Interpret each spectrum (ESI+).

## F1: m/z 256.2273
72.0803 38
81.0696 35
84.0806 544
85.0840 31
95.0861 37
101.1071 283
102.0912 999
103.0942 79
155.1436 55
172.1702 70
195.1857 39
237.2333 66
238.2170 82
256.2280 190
Level 3: related to the [M+H]+ ion of GABA-C10:0, CCCCCCCCCC(=O)NCCCC(=O)O, with +CH2 -O (-1.9793 Da). So [M+H]+ of C15H29NO2. The scaffold is a hypothesis. RT 670 s.
Peak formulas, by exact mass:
81.0696: C6H9+ (C9H21NO2 lost)
84.0806: C5H10N+ (C10H20O2 lost)
95.0861: C7H11+ (C8H19NO2 lost)
102.0912: C5H12NO+ (C10H18O lost)
155.1436: C10H19O+ (C5H11NO lost)
256.2280: C15H30NO2+ (precursor)

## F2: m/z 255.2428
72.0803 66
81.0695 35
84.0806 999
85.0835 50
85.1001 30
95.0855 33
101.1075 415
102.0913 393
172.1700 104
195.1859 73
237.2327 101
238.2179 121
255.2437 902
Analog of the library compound (CCCCCCCCCC(=O)NCCCCCN); mass difference -2.0157, -H2. So [M+H]+ of C15H30N2O. The formula is firmer than the structure. RT 672 s.
Peak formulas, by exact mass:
81.0695: C6H9+ (C9H22N2O lost)
84.0806: C5H10N+ (C10H21NO lost)
85.1001: C6H13+ (C9H18N2O lost)
95.0855: C7H11+ (C8H20N2O lost)
101.1075: C5H13N2+ (C10H18O lost)
172.1700: C10H22NO+ (C5H9N lost)
255.2437: C15H31N2O+ (precursor)

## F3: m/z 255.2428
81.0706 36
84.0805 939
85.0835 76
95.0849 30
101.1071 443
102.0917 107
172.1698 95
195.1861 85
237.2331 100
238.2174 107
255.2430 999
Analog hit: a known compound | CCCCCCCCCC(=O)NCCCCCN | [M+H]+ | delta -2.0157 | -H2. That gives C15H30N2O ([M+H]+). The scaffold is a hypothesis. RT 675 s.
Peak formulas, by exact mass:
81.0706: C6H9+ (C9H22N2O lost)
84.0805: C5H10N+ (C10H21NO lost)
95.0849: C7H11+ (C8H20N2O lost)
101.1071: C5H13N2+ (C10H18O lost)
172.1698: C10H22NO+ (C5H9N lost)
238.2174: C15H28NO+ (NH3 lost)
255.2430: C15H31N2O+ (precursor)

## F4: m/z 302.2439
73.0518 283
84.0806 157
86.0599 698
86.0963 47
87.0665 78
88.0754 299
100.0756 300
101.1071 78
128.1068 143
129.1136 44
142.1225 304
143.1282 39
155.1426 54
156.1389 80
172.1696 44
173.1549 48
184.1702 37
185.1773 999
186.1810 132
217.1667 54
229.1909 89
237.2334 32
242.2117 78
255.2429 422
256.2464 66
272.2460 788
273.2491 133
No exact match. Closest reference: Fragin, CCCCCCCC(=O)NCC(C(C)C)[N+]([O-])=NO ([M+H]+ 274.2125), shifted by +28.0313 (+C2H4). Formula C15H31N3O3, [M+H]+. Likely change: C2H4 more (chain two carbons longer, or two methyls). RT 679 s.
Peak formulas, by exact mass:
84.0806: C5H10N+
86.0599: C4H8NO+
86.0963: C5H12N+
88.0754: C4H10NO+
100.0756: C5H10NO+
101.1071: C5H13N2+
128.1068: C7H14NO+ (C8H18N2O2 lost)
142.1225: C8H16NO+ (C7H16N2O2 lost)
155.1426: C10H19O+ (C5H13N3O2 lost)
156.1389: C9H18NO+ (C6H14N2O2 lost)
172.1696: C10H22NO+ (C5H10N2O2 lost)
184.1702: C11H22NO+ (C4H10N2O2 lost)
229.1909: C12H25N2O2+ (C3H7NO lost)
242.2117: C14H28NO2+ (CH4N2O lost)

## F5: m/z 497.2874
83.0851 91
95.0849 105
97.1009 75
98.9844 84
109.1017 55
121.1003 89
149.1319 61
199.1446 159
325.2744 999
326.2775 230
Likely formula C23H45O9P ([M+H]+, ion C23H46O9P+). Class: Glycerophospholipids. Estimated probability 0.97. RT 669 s.
Peak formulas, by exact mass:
83.0851: C6H11+
95.0849: C7H11+
97.1009: C7H13+
98.9844: H4O4P+
109.1017: C8H13+
121.1003: C9H13+
149.1319: C11H17+
325.2744: C20H37O3+ (C3H9O6P lost)

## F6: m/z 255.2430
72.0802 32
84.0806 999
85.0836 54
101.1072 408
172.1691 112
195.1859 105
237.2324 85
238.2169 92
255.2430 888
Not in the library, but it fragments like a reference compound (CCCCCCCCCC(=O)NCCCCCN) offset by -2.0157 = -H2. Ion C15H31N2O+, neutral C15H30N2O. Most simply two fewer hydrogens (one more ring or double bond), position undetermined. The formula is firmer than the structure. RT 688 s.
Peak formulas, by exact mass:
84.0806: C5H10N+ (C10H21NO lost)
101.1072: C5H13N2+ (C10H18O lost)
172.1691: C10H22NO+ (C5H9N lost)
238.2169: C15H28NO+ (NH3 lost)
255.2430: C15H31N2O+ (precursor)

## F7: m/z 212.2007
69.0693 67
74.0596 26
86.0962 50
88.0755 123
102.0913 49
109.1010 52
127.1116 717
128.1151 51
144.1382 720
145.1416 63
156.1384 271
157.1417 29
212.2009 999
The ion is C13H26NO+. Estimated probability 1.00. RT 621 s.
Peak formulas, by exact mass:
69.0693: C5H9+ (C8H17NO lost)
86.0962: C5H12N+ (C8H14O lost)
88.0755: C4H10NO+ (C9H16 lost)
102.0913: C5H12NO+ (C8H14 lost)
109.1010: C8H13+ (C5H13NO lost)
127.1116: C8H15O+ (C5H11N lost)
144.1382: C8H18NO+ (C5H8 lost)
156.1384: C9H18NO+ (C4H8 lost)
212.2009: C13H26NO+ (precursor)

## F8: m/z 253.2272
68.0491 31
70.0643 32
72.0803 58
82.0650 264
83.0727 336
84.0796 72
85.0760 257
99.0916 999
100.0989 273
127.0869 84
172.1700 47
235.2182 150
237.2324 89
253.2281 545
Tentative composition C15H29N2O+. Estimated probability 0.88. RT 637 s.
Peak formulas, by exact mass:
72.0803: C4H10N+ (C11H19NO lost)
82.0650: C5H8N+ (C10H21NO lost)
85.0760: C4H9N2+ (C11H20O lost)
99.0916: C5H11N2+ (C10H18O lost)
127.0869: C6H11N2O+ (C9H18 lost)
172.1700: C10H22NO+ (C5H7N lost)
253.2281: C15H29N2O+ (precursor)

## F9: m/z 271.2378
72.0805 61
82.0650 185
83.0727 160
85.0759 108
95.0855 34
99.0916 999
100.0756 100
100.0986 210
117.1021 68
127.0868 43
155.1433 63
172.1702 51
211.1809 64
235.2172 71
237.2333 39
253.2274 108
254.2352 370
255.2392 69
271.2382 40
Tentative composition C15H31N2O2+. Estimated probability 0.76. RT 638 s.
Peak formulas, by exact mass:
72.0805: C4H10N+ (C11H21NO2 lost)
82.0650: C5H8N+ (C10H23NO2 lost)
85.0759: C4H9N2+ (C11H22O2 lost)
99.0916: C5H11N2+ (C10H20O2 lost)
100.0756: C5H10NO+ (C10H21NO lost)
117.1021: C5H13N2O+ (C10H18O lost)
127.0868: C6H11N2O+ (C9H20O lost)
155.1433: C10H19O+ (C5H12N2O lost)
172.1702: C10H22NO+ (C5H9NO lost)
211.1809: C12H23N2O+ (C3H8O lost)
235.2172: C15H27N2+ (2 H2O lost)
253.2274: C15H29N2O+ (H2O lost)
271.2382: C15H31N2O2+ (precursor)

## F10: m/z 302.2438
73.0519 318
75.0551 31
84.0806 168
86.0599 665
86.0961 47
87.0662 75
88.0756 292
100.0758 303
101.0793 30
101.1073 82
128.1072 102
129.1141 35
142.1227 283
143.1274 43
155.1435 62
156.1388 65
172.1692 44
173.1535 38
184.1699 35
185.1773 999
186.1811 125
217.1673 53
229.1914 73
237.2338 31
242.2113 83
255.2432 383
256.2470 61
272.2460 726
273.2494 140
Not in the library, but it fragments like Fragin (CCCCCCCC(=O)NCC(C(C)C)[N+]([O-])=NO) offset by +28.0313 = +C2H4. That gives C15H31N3O3 ([M+H]+). Suggests C2H4 more (chain two carbons longer, or two methyls). RT 678 s.
Peak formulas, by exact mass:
84.0806: C5H10N+
86.0599: C4H8NO+
86.0961: C5H12N+
88.0756: C4H10NO+
100.0758: C5H10NO+
101.1073: C5H13N2+
128.1072: C7H14NO+ (C8H18N2O2 lost)
142.1227: C8H16NO+ (C7H16N2O2 lost)
155.1435: C10H19O+ (C5H13N3O2 lost)
156.1388: C9H18NO+ (C6H14N2O2 lost)
172.1692: C10H22NO+ (C5H10N2O2 lost)
173.1535: C10H21O2+ (C5H11N3O lost)
184.1699: C11H22NO+ (C4H10N2O2 lost)
229.1914: C12H25N2O2+ (C3H7NO lost)
242.2113: C14H28NO2+ (CH4N2O lost)

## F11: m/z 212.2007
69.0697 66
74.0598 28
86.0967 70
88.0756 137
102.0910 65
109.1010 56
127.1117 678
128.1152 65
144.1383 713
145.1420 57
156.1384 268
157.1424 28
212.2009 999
The ion is C13H26NO+. Estimated probability 1.00. RT 624 s.
Peak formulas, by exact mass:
69.0697: C5H9+ (C8H17NO lost)
86.0967: C5H12N+ (C8H14O lost)
88.0756: C4H10NO+ (C9H16 lost)
102.0910: C5H12NO+ (C8H14 lost)
109.1010: C8H13+ (C5H13NO lost)
127.1117: C8H15O+ (C5H11N lost)
144.1383: C8H18NO+ (C5H8 lost)
156.1384: C9H18NO+ (C4H8 lost)
212.2009: C13H26NO+ (precursor)

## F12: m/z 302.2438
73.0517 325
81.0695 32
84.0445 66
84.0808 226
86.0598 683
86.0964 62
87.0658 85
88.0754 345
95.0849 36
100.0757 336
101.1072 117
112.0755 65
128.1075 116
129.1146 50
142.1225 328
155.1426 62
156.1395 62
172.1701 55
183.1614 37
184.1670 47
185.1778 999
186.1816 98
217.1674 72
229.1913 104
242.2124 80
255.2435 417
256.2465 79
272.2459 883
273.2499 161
Level 3: related to the [M+H]+ ion of Fragin, CCCCCCCC(=O)NCC(C(C)C)[N+]([O-])=NO, with +C2H4 (+28.0313 Da). Likely C15H31N3O3, observed as [M+H]+. Probably C2H4 more (chain two carbons longer, or two methyls); the site is not known. RT 666 s.
Peak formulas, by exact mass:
84.0808: C5H10N+
86.0598: C4H8NO+
86.0964: C5H12N+
88.0754: C4H10NO+
100.0757: C5H10NO+
101.1072: C5H13N2+
128.1075: C7H14NO+ (C8H18N2O2 lost)
142.1225: C8H16NO+ (C7H16N2O2 lost)
155.1426: C10H19O+ (C5H13N3O2 lost)
172.1701: C10H22NO+ (C5H10N2O2 lost)
229.1913: C12H25N2O2+ (C3H7NO lost)
242.2124: C14H28NO2+ (CH4N2O lost)

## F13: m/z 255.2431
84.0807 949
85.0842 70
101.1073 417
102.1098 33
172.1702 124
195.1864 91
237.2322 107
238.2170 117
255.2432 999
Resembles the [M+H]+ spectrum of a known compound (CCCCCCCCCC(=O)NCCCCCN, m/z 257.2587); the precursor differs by -H2. Formula C15H30N2O, [M+H]+. Reads as two fewer hydrogens (one more ring or double bond). Treat the relationship as a lead only. RT 689 s.
Peak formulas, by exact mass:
84.0807: C5H10N+ (C10H21NO lost)
101.1073: C5H13N2+ (C10H18O lost)
172.1702: C10H22NO+ (C5H9N lost)
238.2170: C15H28NO+ (NH3 lost)
255.2432: C15H31N2O+ (precursor)

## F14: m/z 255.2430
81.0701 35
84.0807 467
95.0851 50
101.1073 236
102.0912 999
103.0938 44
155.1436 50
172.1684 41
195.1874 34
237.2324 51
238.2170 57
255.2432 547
The ion is C15H31N2O+. Estimated probability 1.00. RT 667 s.
Peak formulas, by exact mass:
84.0807: C5H10N+ (C10H21NO lost)
95.0851: C7H11+ (C8H20N2O lost)
101.1073: C5H13N2+ (C10H18O lost)
102.0912: C5H12NO+ (C10H19N lost)
155.1436: C10H19O+ (C5H12N2 lost)
172.1684: C10H22NO+ (C5H9N lost)
237.2324: C15H29N2+ (H2O lost)
238.2170: C15H28NO+ (NH3 lost)
255.2432: C15H31N2O+ (precursor)

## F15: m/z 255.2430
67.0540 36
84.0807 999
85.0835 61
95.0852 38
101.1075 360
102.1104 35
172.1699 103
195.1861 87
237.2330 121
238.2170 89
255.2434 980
Level 3: related to the [M+H]+ ion of a known compound, CCCCCCCCCC(=O)NCCCCCN, with -H2 (-2.0157 Da). That gives C15H30N2O ([M+H]+). Probably two fewer hydrogens (one more ring or double bond); the site is not known. Treat the relationship as a lead only. RT 686 s.
Peak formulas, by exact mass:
67.0540: C5H7+ (C10H24N2O lost)
84.0807: C5H10N+ (C10H21NO lost)
95.0852: C7H11+ (C8H20N2O lost)
101.1075: C5H13N2+ (C10H18O lost)
172.1699: C10H22NO+ (C5H9N lost)
238.2170: C15H28NO+ (NH3 lost)
255.2434: C15H31N2O+ (precursor)

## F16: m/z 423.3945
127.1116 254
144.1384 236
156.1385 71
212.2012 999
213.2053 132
The ion is C26H51N2O2+. Estimated probability 0.99. RT 623 s.
Peak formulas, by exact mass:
127.1116: C8H15O+
144.1384: C8H18NO+
156.1385: C9H18NO+
212.2012: C13H26NO+

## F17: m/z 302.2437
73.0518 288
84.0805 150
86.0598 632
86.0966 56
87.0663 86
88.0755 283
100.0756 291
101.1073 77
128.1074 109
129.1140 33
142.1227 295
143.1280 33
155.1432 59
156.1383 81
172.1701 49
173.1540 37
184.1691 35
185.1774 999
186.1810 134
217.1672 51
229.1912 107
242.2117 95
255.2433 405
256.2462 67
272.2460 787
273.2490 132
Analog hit: Fragin | CCCCCCCC(=O)NCC(C(C)C)[N+]([O-])=NO | [M+H]+ | delta +28.0313 | +C2H4. Formula C15H31N3O3, [M+H]+. Suggests C2H4 more (chain two carbons longer, or two methyls). RT 681 s.
Peak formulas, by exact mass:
84.0805: C5H10N+
86.0598: C4H8NO+
86.0966: C5H12N+
88.0755: C4H10NO+
100.0756: C5H10NO+
101.1073: C5H13N2+
128.1074: C7H14NO+ (C8H18N2O2 lost)
142.1227: C8H16NO+ (C7H16N2O2 lost)
155.1432: C10H19O+ (C5H13N3O2 lost)
156.1383: C9H18NO+ (C6H14N2O2 lost)
172.1701: C10H22NO+ (C5H10N2O2 lost)
173.1540: C10H21O2+ (C5H11N3O lost)
184.1691: C11H22NO+ (C4H10N2O2 lost)
229.1912: C12H25N2O2+ (C3H7NO lost)
242.2117: C14H28NO2+ (CH4N2O lost)

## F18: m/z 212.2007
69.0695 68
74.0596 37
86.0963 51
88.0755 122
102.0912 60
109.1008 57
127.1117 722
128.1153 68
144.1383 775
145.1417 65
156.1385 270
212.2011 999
The ion is C13H26NO+. Estimated probability 1.00. RT 623 s.
Peak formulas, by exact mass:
69.0695: C5H9+ (C8H17NO lost)
74.0596: C3H8NO+ (C10H18 lost)
86.0963: C5H12N+ (C8H14O lost)
88.0755: C4H10NO+ (C9H16 lost)
102.0912: C5H12NO+ (C8H14 lost)
109.1008: C8H13+ (C5H13NO lost)
127.1117: C8H15O+ (C5H11N lost)
144.1383: C8H18NO+ (C5H8 lost)
156.1385: C9H18NO+ (C4H8 lost)
212.2011: C13H26NO+ (precursor)

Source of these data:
Source: Burkholderia cenocepacia
Mass spectrometer: impact II
Preparation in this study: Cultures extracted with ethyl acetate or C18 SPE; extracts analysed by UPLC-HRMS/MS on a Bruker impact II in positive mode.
Run details: genotype: wild type; extract: ethyl acetate; strain: K56-2; method: positive mode, impact II; medium: M9 minimal medium
Project: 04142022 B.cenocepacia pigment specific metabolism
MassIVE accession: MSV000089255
